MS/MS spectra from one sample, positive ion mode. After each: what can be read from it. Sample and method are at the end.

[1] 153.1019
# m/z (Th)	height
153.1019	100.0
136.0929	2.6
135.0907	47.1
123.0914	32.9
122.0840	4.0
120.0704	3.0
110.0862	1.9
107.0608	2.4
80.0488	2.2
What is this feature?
Assigned ions: 135.0907 C8H11N2+, 123.0914 C7H11N2+, 107.0608 C6H7N2+. Ion C8H13N2O+, likely [M+H]+ of C8H12N2O; structure open. tR 1.1 min.
Candidates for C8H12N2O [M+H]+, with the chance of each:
  2-(3,6-dimethylpyrazin-2-yl)ethanol, Cc1cnc(C)c(CCO)n1: 0.30
  2-(5,6-dimethylpyrazin-2-yl)ethanol, Cc1ncc(CCO)nc1C: 0.07
  Cc1cnc(CCO)c(C)n1 (in silico): 0.06
  none of these: 0.57

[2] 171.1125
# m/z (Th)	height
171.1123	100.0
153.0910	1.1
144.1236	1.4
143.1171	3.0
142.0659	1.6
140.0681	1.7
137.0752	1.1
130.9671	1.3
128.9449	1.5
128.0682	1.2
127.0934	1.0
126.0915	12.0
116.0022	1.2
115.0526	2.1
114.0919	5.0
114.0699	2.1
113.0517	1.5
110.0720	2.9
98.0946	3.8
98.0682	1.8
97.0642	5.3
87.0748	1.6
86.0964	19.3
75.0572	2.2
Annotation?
Assigned ions: 126.0915 C7H12NO+, 97.0642 C6H9O+, 86.0964 C5H12N+. Ion C8H15N2O2+, likely [M+H]+ of C8H14N2O2; structure open. Class: Carboxylic acids and derivatives. tR 1.0 min.
Candidates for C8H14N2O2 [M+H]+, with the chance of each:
  CCC(C)C1NC(=O)CNC1=O: 0.12
  3-(2-methylpropyl)piperazine-2,5-dione, CC(C)CC1NC(=O)CNC1=O: 0.11
  3,3-diethylpiperazine-2,5-dione, CCC1(CC)NC(=O)CNC1=O: 0.11
  5,5-diethyl-1,3-diazinane-4,6-dione, CCC1(CC)C(=O)NCNC1=O: 0.05
  none of these: 0.61

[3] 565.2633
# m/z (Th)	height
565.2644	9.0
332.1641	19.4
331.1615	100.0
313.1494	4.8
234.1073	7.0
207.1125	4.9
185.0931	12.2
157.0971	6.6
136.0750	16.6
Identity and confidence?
Assigned ions: 234.1073 C8H16N3O5+, 185.0931 C8H13N2O3+, 136.0750 C8H10NO+. Ion C25H37N6O9+, likely [M+H]+ of C25H36N6O9; structure open. Class: Polypeptides. tR 1.1 min.
Candidates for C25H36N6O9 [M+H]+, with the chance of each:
  CC(N)C(=O)NC(Cc1ccc(O)cc1)C(=O)N1CCCC1C(=O)NC(CO)C(=O)NCC(=O)NC(C)C(=O)O (in silico): 0.10
  CC(NC(=O)CNC(=O)C(CO)NC(=O)C1CCCN1C(=O)C(C)NC(=O)C(N)Cc1ccc(O)cc1)C(=O)O (in silico): 0.03
  none of these: 0.87

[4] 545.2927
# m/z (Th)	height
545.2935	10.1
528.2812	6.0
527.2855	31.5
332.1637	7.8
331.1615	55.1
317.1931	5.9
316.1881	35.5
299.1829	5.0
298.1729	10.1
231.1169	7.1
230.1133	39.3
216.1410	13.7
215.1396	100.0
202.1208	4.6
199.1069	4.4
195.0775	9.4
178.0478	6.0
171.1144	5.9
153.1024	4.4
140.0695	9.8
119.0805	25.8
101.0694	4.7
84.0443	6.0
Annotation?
Fragment formulas: 527.2855 C23H39N6O8+, 331.1615 C13H23N4O6+, 230.1133 C9H16N3O4+, 215.1396 C10H19N2O3+. Ion C23H41N6O9+, likely [M+H]+ of C23H40N6O9; structure open. Class: Carboxylic acids and derivatives. tR 1.1 min.
Candidates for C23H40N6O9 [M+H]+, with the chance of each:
  CC(C)C(NC(=O)C1CCCN1C(=O)C(NC(=O)C(CCC(N)=O)NC(=O)C(N)C(C)O)C(C)O)C(=O)O (in silico): 0.22
  none of these: 0.78

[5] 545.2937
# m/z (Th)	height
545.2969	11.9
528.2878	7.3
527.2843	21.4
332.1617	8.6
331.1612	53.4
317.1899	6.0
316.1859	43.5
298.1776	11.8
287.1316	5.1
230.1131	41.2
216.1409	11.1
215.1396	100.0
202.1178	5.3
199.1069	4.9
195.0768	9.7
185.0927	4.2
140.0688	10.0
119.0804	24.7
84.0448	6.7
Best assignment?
Peaks explained: 331.1612 C13H23N4O6+, 215.1396 C10H19N2O3+. Ion C23H41N6O9+, likely [M+H]+ of C23H40N6O9; structure open. tR 1.1 min.
Candidates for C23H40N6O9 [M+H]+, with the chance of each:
  CC(C)C(NC(=O)C1CCCN1C(=O)C(NC(=O)C(CCC(N)=O)NC(=O)C(N)C(C)O)C(C)O)C(=O)O (in silico): 0.22
  none of these: 0.78

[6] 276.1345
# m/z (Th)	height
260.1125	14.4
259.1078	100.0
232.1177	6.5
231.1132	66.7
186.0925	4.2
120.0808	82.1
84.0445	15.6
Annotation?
Main product ions: 259.1078 C14H15N2O3+, 120.0808 C8H10N+. The ion is C14H18N3O3+. Class: Carboxylic acids and derivatives. tR 1.3 min.
Candidates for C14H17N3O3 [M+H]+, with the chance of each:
  Cyclo(S-Phe-S-Gln), NC(=O)CCC1NC(=O)C(Cc2ccccc2)NC1=O: 0.30
  none of these: 0.70

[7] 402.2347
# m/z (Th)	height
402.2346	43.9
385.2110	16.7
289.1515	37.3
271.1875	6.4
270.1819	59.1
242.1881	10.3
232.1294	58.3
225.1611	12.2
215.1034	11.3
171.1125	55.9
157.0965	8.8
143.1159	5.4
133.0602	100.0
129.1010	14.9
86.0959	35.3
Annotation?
Fragment formulas: 270.1819 C13H24N3O3+, 232.1294 C9H18N3O4+, 133.0602 C4H9N2O3+. Ion C17H32N5O6+, likely [M+H]+ of C17H31N5O6; structure open. Class: Polypeptides. tR 1.1 min.
Candidates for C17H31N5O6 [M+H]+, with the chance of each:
  CCC(C)C(N)C(=O)NCC(=O)NC(C(=O)NC(CC(N)=O)C(=O)O)C(C)C (in silico): 0.07
  CC(C)CC(N)C(=O)NCC(=O)NC(C(=O)NC(CC(N)=O)C(=O)O)C(C)C (in silico): 0.05
  none of these: 0.88

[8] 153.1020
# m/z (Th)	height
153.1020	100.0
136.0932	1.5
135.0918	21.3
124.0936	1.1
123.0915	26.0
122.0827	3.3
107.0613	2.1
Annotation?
Fragments: 135.0918 C8H11N2+, 123.0915 C7H11N2+, 107.0613 C6H7N2+. Ion C8H13N2O+, likely [M+H]+ of C8H12N2O; structure open. tR 1.2 min.
Candidates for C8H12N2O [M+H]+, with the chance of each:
  2-(3,6-dimethylpyrazin-2-yl)ethanol, Cc1cnc(C)c(CCO)n1: 0.30
  2-(5,6-dimethylpyrazin-2-yl)ethanol, Cc1ncc(CCO)nc1C: 0.07
  Cc1cnc(CCO)c(C)n1 (in silico): 0.06
  none of these: 0.57

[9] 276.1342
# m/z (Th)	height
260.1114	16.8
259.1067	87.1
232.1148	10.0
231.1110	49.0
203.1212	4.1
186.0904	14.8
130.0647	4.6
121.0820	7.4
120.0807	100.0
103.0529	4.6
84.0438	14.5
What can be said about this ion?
Assigned ions: 259.1067 C14H15N2O3+, 120.0807 C8H10N+. The ion is C14H18N3O3+. Class: Carboxylic acids and derivatives. tR 1.2 min.
Candidates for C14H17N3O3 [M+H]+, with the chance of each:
  Cyclo(S-Phe-S-Gln), NC(=O)CCC1NC(=O)C(Cc2ccccc2)NC1=O: 0.30
  none of these: 0.70

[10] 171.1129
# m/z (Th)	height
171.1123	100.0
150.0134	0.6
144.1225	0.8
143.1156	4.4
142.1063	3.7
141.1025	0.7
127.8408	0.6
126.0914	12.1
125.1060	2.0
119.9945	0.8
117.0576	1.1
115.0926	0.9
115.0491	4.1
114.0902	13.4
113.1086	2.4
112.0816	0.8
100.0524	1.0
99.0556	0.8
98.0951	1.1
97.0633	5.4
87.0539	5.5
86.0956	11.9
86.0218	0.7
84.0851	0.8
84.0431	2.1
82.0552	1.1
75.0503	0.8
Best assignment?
Peaks explained: 126.0914 C7H12NO+, 114.0902 C6H12NO+. Ion C8H15N2O2+, likely [M+H]+ of C8H14N2O2; structure open. Class: Carboxylic acids and derivatives. tR 1.1 min.
Candidates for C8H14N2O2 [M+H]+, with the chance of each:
  3-(2-methylpropyl)piperazine-2,5-dione, CC(C)CC1NC(=O)CNC1=O: 0.35
  CCC(C)C1NC(=O)CNC1=O: 0.15
  none of these: 0.50

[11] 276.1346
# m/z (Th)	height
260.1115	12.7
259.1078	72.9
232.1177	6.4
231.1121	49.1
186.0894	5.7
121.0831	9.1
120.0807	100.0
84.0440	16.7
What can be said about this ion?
Fragment formulas: 259.1078 C14H15N2O3+, 231.1121 C13H15N2O2+, 120.0807 C8H10N+, 84.0440 C4H6NO+. The ion is C14H18N3O3+. Class: Carboxylic acids and derivatives. tR 1.3 min.
Candidates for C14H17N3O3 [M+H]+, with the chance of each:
  Cyclo(S-Phe-S-Gln), NC(=O)CCC1NC(=O)C(Cc2ccccc2)NC1=O: 0.30
  none of these: 0.70

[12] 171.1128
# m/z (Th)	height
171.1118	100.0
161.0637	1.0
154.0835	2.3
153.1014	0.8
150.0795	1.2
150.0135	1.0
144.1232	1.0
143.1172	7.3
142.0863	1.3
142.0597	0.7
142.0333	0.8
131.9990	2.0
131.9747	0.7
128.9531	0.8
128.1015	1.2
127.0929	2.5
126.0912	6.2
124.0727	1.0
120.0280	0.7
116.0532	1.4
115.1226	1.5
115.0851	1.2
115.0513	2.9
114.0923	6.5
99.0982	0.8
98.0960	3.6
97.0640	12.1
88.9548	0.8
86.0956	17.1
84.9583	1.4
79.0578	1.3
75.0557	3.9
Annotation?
Fragment formulas: 97.0640 C6H9O+, 86.0956 C5H12N+. The ion is C8H15N2O2+. tR 1.0 min.

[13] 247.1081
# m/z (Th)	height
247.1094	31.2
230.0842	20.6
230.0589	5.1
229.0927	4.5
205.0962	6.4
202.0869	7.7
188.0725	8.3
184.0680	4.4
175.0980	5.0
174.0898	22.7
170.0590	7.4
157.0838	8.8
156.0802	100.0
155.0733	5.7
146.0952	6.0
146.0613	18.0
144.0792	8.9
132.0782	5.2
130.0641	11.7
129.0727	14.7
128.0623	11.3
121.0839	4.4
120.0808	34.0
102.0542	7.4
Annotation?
Peaks explained: 156.0802 C11H10N+, 120.0808 C8H10N+. The ion is C13H15N2O3+. tR 1.4 min.

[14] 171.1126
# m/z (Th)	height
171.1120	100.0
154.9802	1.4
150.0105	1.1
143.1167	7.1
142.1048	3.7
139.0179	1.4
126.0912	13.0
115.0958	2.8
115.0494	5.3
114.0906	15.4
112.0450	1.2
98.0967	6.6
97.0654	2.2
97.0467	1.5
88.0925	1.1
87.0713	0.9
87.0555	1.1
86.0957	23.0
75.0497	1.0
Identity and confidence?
Fragments: 143.1167 C7H15N2O+, 126.0912 C7H12NO+, 114.0906 C6H12NO+, 86.0957 C5H12N+. Ion C8H15N2O2+, likely [M+H]+ of C8H14N2O2; structure open. Class: Carboxylic acids and derivatives. tR 1.1 min.
Candidates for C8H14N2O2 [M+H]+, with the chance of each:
  3-(2-methylpropyl)piperazine-2,5-dione, CC(C)CC1NC(=O)CNC1=O: 0.35
  CCC(C)C1NC(=O)CNC1=O: 0.15
  none of these: 0.50

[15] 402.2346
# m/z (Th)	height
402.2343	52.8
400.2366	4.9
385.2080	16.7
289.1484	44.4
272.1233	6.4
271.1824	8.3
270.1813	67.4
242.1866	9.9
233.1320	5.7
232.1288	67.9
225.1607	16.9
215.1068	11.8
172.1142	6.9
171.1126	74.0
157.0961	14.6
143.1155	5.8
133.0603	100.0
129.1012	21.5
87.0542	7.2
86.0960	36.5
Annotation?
Ion C17H32N5O6+, likely [M+H]+ of C17H31N5O6; structure open. Class: Polypeptides. tR 1.1 min.
Candidates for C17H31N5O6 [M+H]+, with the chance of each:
  CCC(C)C(N)C(=O)NCC(=O)NC(C(=O)NC(CC(N)=O)C(=O)O)C(C)C (in silico): 0.07
  CC(C)CC(N)C(=O)NCC(=O)NC(C(=O)NC(CC(N)=O)C(=O)O)C(C)C (in silico): 0.05
  none of these: 0.88

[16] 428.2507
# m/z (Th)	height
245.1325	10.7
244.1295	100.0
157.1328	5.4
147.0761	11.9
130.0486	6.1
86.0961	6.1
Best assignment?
Peaks explained: 244.1295 C10H18N3O4+, 147.0761 C5H11N2O3+. Ion C19H34N5O6+, likely [M+H]+ of C19H33N5O6; structure open. Class: Polypeptides. tR 1.0 min.
Candidates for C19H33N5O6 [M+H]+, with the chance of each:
  CCC(C)C(NC(=O)C(C)N)C(=O)N1CCCC1C(=O)NC(CCC(N)=O)C(=O)O (in silico): 0.14
  CC(C)CC(NC(=O)C(C)N)C(=O)N1CCCC1C(=O)NC(CCC(N)=O)C(=O)O (in silico): 0.09
  none of these: 0.77

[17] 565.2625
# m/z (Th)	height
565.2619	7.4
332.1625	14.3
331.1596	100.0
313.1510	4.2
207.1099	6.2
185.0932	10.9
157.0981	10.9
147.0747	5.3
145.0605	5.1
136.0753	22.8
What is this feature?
Main product ions: 185.0932 C8H13N2O3+, 157.0981 C7H13N2O2+, 145.0605 C5H9N2O3+, 136.0753 C8H10NO+. Ion C25H37N6O9+, likely [M+H]+ of C25H36N6O9; structure open. Class: Polypeptides. tR 1.1 min.
Candidates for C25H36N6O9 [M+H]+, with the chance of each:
  CC(N)C(=O)NC(Cc1ccc(O)cc1)C(=O)N1CCCC1C(=O)NC(CO)C(=O)NCC(=O)NC(C)C(=O)O (in silico): 0.10
  CC(NC(=O)CNC(=O)C(CO)NC(=O)C1CCCN1C(=O)C(C)NC(=O)C(N)Cc1ccc(O)cc1)C(=O)O (in silico): 0.03
  none of these: 0.87

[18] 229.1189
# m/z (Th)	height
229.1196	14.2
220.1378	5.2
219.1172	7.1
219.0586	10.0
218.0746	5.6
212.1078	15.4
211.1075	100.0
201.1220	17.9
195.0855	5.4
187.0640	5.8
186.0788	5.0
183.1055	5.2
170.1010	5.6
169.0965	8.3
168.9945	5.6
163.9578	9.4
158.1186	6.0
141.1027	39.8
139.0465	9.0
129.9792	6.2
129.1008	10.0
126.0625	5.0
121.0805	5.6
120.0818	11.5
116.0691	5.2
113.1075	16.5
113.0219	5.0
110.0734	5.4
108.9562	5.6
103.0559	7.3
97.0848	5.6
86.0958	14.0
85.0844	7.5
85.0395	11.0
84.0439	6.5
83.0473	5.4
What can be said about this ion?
Fragments: 211.1075 C10H15N2O3+, 141.1027 C7H13N2O+. Best ion formula, uncertain: C10H17N2O4+. tR 1.3 min.

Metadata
Species named by the depositors: Escherichia coli
Instrument: maXis 4G
Sample: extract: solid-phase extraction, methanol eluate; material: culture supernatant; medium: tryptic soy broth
Title: AMG Bloom Attack
